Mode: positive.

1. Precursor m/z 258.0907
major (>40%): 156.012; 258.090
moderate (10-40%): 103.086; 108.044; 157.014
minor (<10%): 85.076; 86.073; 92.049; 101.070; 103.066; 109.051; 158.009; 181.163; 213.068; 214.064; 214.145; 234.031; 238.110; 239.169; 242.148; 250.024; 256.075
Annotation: Ion C10H16N3O3S+, likely [M+H]+ of C10H15N3O3S; structure open. Class: Benzene and substituted derivatives. Eluted at 0.6 min.
Peak formulas, by exact mass: 85.076 C4H9N2+ | 92.049 C6H6N+ | 101.070 C4H9N2O+ | 103.086 C4H11N2O+ | 108.044 C6H6NO+ | 156.012 C6H6NO2S+ | 214.064 C8H12N3O2S+ (loss of C2H4O) | 258.090 C10H16N3O3S+ (precursor)

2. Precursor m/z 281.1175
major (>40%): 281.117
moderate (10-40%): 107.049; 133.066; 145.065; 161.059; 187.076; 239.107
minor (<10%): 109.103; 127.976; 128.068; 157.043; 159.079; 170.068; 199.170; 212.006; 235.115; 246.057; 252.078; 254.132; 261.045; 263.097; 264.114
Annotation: The ion is C18H17O3+. Eluted at 2.9 min.
Peak formulas, by exact mass: 107.049 C7H7O+ | 133.066 C9H9O+ | 145.065 C10H9O+ | 161.059 C10H9O2+ | 187.076 C12H11O2+ (loss of C6H6O) | 239.107 C16H15O2+ (loss of C2H2O) | 281.117 C18H17O3+ (precursor)
Candidates for C18H16O3 [M+H]+, with the chance of each: 10% 1-(2-hydroxyphenyl)-5-(4-methoxyphenyl)penta-1,4-dien-3-one, COc1ccc(C=CC(=O)C=Cc2ccccc2O)cc1 | 3% 1-(2-hydroxyphenyl)-5-(2-methoxyphenyl)penta-1,4-dien-3-one, COc1ccccc1C=CC(=O)C=Cc1ccccc1O | 87% something else

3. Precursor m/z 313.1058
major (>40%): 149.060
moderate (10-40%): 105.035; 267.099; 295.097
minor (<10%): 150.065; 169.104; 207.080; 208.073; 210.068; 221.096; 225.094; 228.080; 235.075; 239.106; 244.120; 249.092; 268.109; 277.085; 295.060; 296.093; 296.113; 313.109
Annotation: Ion C18H17O5+, likely [M+H]+ of C18H16O5; structure open. Eluted at 3.1 min.
Peak formulas, by exact mass: 149.060 C9H9O2+ | 249.092 C17H13O2+ (loss of CH2O2 + H2O) | 277.085 C18H13O3+ (loss of 2 H2O) | 295.097 C18H15O4+ (loss of H2O) | 313.109 C18H17O5+ (precursor)

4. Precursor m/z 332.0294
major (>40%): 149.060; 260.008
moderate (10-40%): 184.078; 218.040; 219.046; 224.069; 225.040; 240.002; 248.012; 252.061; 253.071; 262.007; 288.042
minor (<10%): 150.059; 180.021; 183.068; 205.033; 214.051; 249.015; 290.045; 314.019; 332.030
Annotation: Ion C14H10ClF3NO3+, likely [M+H]+ of C14H9ClF3NO3; structure open. Class: Benzoxazines. Eluted at 4.8 min.
Peak formulas, by exact mass: 214.051 C12H8NO3+ | 218.040 C12H6F2NO+ | 219.046 C12H8FO3+ | 224.069 C12H9F3N+ | 248.012 C12H7ClNO3+ (loss of C2H3F3) | 249.015 C13H4F3O2+ (loss of CH6ClNO) | 252.061 C13H9F3NO+ (loss of CHClO2) | 288.042 C13H10ClF3NO+ (loss of CO2) | 314.019 C14H8ClF3NO2+ (loss of H2O) | 332.030 C14H10ClF3NO3+ (precursor)
Candidates for C14H9ClF3NO3 [M+H]+, with the chance of each: 12% 8-hydroxyefavirenz, O=C1Nc2c(O)cc(Cl)cc2C(C#CC2CC2)(C(F)(F)F)O1 | 10% O=C1Nc2cc(O)c(Cl)cc2C(C#CC2CC2)(C(F)(F)F)O1 | 78% something else

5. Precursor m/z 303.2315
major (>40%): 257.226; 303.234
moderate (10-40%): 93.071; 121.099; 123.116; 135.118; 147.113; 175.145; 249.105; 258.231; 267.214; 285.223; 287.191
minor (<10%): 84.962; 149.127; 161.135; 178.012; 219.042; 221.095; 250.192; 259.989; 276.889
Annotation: The ion is C20H31O2+. Class: Prenol lipids. Eluted at 5.0 min.
Peak formulas, by exact mass: 123.116 C9H15+ | 135.118 C10H15+ | 257.226 C19H29+ (loss of CH2O2) | 285.223 C20H29O+ (loss of H2O) | 303.234 C20H31O2+ (precursor)
Candidates for C20H30O2 [M+H]+, with the chance of each: 15% C=CC1(C)C=C2CCC3C(C)(C(=O)O)CCCC3(C)C2CC1 | 5% (5xi,9xi,13alpha)-Pimara-7,15-dien-18-oic acid, C=CC1(C)CCC2C(=CCC3C(C)(C(=O)O)CCCC23C)C1 | 80% something else

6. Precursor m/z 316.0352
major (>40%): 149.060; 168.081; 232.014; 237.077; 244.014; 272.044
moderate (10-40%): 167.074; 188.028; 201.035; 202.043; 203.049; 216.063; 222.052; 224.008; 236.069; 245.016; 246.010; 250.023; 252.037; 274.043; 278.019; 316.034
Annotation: Neutral formula C14H9ClF3NO2 ([M+H]+); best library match Efavirenz, SMILES O=C1Nc2ccc(Cl)cc2C(C#CC2CC2)(C(F)(F)F)O1. Eluted at 5.3 min.
Peak formulas, by exact mass: 168.081 C12H10N+ | 201.035 C12H6FO2+ | 203.049 C12H8FO2+ | 222.052 C12H7F3N+ (loss of C2H3ClO2) | 232.014 C10H6ClF3N+ (loss of C4H4O2) | 236.069 C13H9F3N+ (loss of CHClO2) | 244.014 C11H6ClF3N+ (loss of C3H4O2) | 246.010 C13H6ClFNO+ (loss of CH4F2O) | 252.037 C13H9ClF2N+ (loss of CHFO2) | 272.044 C13H10ClF3N+ (loss of CO2) | 316.034 C14H10ClF3NO2+ (precursor)

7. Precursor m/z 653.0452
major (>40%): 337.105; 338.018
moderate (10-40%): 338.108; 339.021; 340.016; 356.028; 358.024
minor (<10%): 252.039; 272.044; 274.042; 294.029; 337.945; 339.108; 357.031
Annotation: Efavirenz, O=C1Nc2ccc(Cl)cc2C(C#CC2CC2)(C(F)(F)F)O1 or a close isomer (C14H9ClF3NO2, [2M+Na]+). Another ion of the same compound would help confirm this. Eluted at 5.3 min.

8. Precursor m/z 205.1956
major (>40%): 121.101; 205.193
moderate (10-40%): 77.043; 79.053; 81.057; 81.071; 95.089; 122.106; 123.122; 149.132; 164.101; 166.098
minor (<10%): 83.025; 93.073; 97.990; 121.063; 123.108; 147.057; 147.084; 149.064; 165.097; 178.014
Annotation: The ion is C15H25+. Eluted at 6.1 min.
Peak formulas, by exact mass: 79.053 C6H7+ | 81.071 C6H9+ | 121.101 C9H13+ (loss of C6H12) | 149.132 C11H17+ (loss of C4H8) | 205.193 C15H25+ (precursor)

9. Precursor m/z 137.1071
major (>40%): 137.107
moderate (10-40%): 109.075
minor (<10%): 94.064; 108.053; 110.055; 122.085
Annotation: Ion C8H13N2+, likely [M+H]+ of C8H12N2; structure open. Eluted at 10.3 min.
Peak formulas, by exact mass: 94.064 C6H8N+ (loss of C2H5N) | 109.075 C6H9N2+ (loss of C2H4) | 137.107 C8H13N2+ (precursor)
Candidates for C8H12N2 [M+H]+, with the chance of each: 37% 2-ethyl-3,5-dimethylpyrazine, CCc1ncc(C)nc1C | 25% 3-Ethyl-2,5-dimethylpyrazine, CCc1nc(C)cnc1C | 8% 2,5-diethylpyrazine, CCc1cnc(CC)cn1 | 30% something else

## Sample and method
Species: Homo sapiens
Mass spectrometer: impact
Preparation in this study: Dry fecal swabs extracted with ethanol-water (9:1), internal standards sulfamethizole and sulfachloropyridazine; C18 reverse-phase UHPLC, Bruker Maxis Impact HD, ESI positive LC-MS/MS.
Run details: time: day 6; material: feces; method: C18 reverse phase, ESI positive, Maxis Impact HD; extract: ethanol-water (9:1); clinical group: healthy
Study: Malawi Legume Study
Tags: Stool, metabolomics
